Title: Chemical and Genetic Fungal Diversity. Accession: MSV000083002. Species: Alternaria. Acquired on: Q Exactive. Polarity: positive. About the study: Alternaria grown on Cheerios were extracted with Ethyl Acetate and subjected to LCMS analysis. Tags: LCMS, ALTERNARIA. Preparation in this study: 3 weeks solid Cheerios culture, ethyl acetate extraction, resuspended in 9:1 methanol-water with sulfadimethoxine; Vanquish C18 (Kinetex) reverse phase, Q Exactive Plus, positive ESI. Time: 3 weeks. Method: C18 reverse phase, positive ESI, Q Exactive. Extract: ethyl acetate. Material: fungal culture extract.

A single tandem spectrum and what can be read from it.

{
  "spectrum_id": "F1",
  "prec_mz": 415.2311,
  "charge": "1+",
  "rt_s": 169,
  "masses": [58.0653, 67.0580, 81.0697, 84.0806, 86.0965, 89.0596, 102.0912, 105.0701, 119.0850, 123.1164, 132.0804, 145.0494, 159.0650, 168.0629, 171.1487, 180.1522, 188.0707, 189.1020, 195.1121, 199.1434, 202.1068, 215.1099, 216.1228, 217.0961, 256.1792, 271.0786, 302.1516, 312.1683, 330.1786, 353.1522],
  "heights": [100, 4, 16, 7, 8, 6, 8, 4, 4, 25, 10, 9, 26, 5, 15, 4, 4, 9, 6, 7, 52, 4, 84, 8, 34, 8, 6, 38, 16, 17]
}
Tentoxin, CC(C)CC1NC(=O)C(C)N(C)C(=O)CNC(=O)C(=Cc2ccccc2)N(C)C1=O or a close isomer (C22H30N4O4, [M+H]+). Estimated probability 0.90.
Candidates for C22H30N4O4 [M+H]+, with the chance of each: Tentoxin, CC(C)CC1NC(=O)C(C)N(C)C(=O)CNC(=O)C(=Cc2ccccc2)N(C)C1=O, p=0.22; something else, p=0.78
Peaks: 58.0653: C3H8N+; 81.0697: C6H9+; 84.0806: C5H10N+; 86.0965: C5H12N+; 102.0912: C5H12NO+; 119.0850: C9H11+; 123.1164: C9H15+; 132.0804: C9H10N+; 145.0494: C6H9O4+; 159.0650: C7H11O4+; 171.1487: C9H19N2O+; 188.0707: C11H10NO2+; 189.1020: C11H13N2O+; 195.1121: C10H15N2O2+; 199.1434: C10H19N2O2+; 202.1068: C9H16NO4+; 216.1228: C10H18NO4+; 217.0961: C12H13N2O2+; 256.1792: C16H22N3+
